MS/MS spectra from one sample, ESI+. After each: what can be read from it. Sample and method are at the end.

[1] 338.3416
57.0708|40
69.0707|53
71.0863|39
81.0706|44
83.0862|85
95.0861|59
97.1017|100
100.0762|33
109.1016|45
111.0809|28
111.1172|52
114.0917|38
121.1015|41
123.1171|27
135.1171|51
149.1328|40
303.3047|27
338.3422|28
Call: Peaks explained: 97.1017 C7H13+, 83.0862 C6H11+. Composition C22H44NO+; not identified further. Likely class: Fatty Acyls. Estimated probability 1.00. Elutes at 14.4 min.

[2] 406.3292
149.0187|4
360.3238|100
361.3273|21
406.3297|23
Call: Composition C23H45NNaO3+; not identified further. This ion alone may not settle the call. Estimated probability 0.96. Elutes at 14.4 min.

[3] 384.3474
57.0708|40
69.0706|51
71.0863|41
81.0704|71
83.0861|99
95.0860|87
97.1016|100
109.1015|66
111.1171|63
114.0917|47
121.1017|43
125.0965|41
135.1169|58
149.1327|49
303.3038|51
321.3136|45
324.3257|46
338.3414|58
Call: Fragment formulas: 111.1171 C8H15+, 109.1015 C8H13+, 97.1016 C7H13+, 95.0860 C7H11+, 83.0861 C6H11+, 81.0704 C6H9+. Likely formula C23H45NO3 ([M+H]+, ion C23H46NO3+). Estimated probability 0.96. Elutes at 14.5 min.

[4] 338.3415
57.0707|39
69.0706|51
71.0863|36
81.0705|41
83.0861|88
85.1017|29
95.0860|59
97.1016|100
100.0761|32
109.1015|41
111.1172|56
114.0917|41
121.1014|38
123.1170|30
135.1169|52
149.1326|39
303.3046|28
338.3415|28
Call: Composition C22H44NO+; not identified further. Likely class: Fatty Acyls. Estimated probability 1.00. Elutes at 14.6 min.

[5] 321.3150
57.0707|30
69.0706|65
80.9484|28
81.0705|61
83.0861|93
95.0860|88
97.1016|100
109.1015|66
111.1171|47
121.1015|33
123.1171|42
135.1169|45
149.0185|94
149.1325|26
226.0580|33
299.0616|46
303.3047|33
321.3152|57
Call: Composition C22H41O+; not identified further. Estimated probability 0.99. Elutes at 14.6 min.

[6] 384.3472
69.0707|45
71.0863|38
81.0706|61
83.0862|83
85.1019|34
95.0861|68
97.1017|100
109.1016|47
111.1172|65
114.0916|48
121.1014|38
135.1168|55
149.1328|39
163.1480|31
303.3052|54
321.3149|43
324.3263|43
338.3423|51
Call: Fragments: 97.1017 C7H13+, 95.0861 C7H11+, 83.0862 C6H11+. Likely formula C23H45NO3 ([M+H]+, ion C23H46NO3+). Estimated probability 0.96. Elutes at 14.7 min.

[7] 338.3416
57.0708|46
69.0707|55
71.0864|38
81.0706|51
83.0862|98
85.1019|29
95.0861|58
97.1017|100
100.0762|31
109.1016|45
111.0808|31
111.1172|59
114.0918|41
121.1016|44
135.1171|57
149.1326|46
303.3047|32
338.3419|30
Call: Composition C22H44NO+; not identified further. Likely class: Fatty Acyls. Estimated probability 0.99. Elutes at 14.7 min.

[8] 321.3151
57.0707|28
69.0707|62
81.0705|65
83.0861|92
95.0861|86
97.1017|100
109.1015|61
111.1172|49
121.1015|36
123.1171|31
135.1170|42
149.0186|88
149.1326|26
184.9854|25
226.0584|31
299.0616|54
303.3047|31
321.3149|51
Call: Peaks explained: 97.1017 C7H13+, 83.0861 C6H11+. Composition C22H41O+; not identified further. Estimated probability 0.99. Elutes at 14.8 min.

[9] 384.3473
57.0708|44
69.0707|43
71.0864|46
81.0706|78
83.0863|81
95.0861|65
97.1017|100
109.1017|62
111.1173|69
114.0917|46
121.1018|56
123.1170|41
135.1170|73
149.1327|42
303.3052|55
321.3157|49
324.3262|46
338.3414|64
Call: Likely formula C23H45NO3 ([M+H]+, ion C23H46NO3+). Estimated probability 0.96. Elutes at 14.8 min.

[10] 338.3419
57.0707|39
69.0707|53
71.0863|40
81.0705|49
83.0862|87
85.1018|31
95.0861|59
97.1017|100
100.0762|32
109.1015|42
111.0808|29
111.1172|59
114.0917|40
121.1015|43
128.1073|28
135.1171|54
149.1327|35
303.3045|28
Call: C22H43NO, seen as [M+H]+: FA 22:1 amide. Compound class: fatty acid amide. Elutes at 14.9 min.

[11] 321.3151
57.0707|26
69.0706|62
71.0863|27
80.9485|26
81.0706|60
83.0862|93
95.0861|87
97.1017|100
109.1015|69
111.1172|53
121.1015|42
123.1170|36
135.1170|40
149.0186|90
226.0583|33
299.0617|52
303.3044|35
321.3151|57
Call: Composition C22H41O+; not identified further. Estimated probability 0.99. Elutes at 15.0 min.

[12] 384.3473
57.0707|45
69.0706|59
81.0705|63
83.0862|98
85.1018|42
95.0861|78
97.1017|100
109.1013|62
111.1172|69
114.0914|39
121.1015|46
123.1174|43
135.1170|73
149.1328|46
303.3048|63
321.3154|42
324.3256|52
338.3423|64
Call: Likely formula C23H45NO3 ([M+H]+, ion C23H46NO3+). Estimated probability 0.95. Elutes at 15.0 min.

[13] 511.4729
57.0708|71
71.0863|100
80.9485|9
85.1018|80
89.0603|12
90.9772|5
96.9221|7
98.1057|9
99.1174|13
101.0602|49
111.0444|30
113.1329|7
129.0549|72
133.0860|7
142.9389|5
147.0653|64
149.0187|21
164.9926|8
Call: Composition C32H63O4+; not identified further. Likely class: Fatty Acyls. Estimated probability 0.98. Elutes at 15.1 min.

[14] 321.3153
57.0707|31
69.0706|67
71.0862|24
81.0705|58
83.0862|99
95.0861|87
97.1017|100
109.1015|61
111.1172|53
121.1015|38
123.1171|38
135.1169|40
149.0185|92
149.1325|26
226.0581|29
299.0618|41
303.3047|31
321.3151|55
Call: Assigned ions: 109.1015 C8H13+, 97.1017 C7H13+, 95.0861 C7H11+, 83.0862 C6H11+, 81.0705 C6H9+, 69.0706 C5H9+. Composition C22H41O+; not identified further. Estimated probability 0.99. Elutes at 15.2 min.

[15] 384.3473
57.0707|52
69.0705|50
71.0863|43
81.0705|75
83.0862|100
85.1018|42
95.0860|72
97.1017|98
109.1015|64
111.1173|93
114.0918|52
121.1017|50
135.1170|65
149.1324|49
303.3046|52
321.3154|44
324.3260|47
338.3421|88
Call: Fragment formulas: 338.3421 C22H44NO+, 111.1173 C8H15+, 97.1017 C7H13+, 95.0860 C7H11+, 83.0862 C6H11+, 81.0705 C6H9+. Likely formula C23H45NO3 ([M+H]+, ion C23H46NO3+). Estimated probability 0.85. Elutes at 15.2 min.
Possible structures for C23H45NO3 [M+H]+ (probability): 23-amino-23-oxotricosanoic acid, NC(=O)CCCCCCCCCCCCCCCCCCCCCC(=O)O, p=0.10; other, p=0.90

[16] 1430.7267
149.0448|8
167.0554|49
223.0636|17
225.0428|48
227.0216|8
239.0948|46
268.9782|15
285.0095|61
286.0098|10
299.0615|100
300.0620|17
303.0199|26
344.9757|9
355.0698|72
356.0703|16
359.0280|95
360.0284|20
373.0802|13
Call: No confident match or formula. Elutes at 15.2 min.

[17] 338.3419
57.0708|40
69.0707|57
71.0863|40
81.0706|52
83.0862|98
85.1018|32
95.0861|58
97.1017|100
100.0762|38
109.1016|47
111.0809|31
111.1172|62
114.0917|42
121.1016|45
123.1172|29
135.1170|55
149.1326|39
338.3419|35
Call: Composition C22H44NO+; not identified further. Likely class: Fatty Acyls. Estimated probability 0.98. Elutes at 15.3 min.

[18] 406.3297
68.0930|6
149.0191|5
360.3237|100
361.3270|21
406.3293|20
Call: Composition C23H45NNaO3+; not identified further. This ion alone may not settle the call. Estimated probability 0.97. Elutes at 15.3 min.

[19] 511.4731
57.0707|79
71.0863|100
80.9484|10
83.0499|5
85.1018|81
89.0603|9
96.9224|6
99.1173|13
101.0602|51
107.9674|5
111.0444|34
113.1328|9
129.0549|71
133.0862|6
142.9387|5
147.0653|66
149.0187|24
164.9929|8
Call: Main product ions: 129.0549 C6H9O3+, 85.1018 C6H13+, 71.0863 C5H11+, 57.0707 C4H9+. Composition C32H63O4+; not identified further. Likely class: Fatty Acyls. Estimated probability 0.98. Elutes at 15.3 min.

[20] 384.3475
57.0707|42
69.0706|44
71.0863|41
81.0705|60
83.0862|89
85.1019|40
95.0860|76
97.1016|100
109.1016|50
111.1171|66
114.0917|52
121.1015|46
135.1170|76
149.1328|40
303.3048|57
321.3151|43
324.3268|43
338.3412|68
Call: Fragments: 135.1170 C10H15+, 111.1171 C8H15+, 97.1016 C7H13+, 95.0860 C7H11+, 83.0862 C6H11+, 81.0705 C6H9+. Likely formula C23H45NO3 ([M+H]+, ion C23H46NO3+). Estimated probability 0.96. Elutes at 15.4 min.

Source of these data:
Species: Mus musculus
Instrument: Q Exactive Plus
Sample: strain: Neuro-2a; material: cells; treatment: acetamiprid
Project: Integrated non-targeted lipidomics and metabolomics analyses for fluctuations of neonicotinoids imidacloprid and acetamiprid on Neuro-2a cells
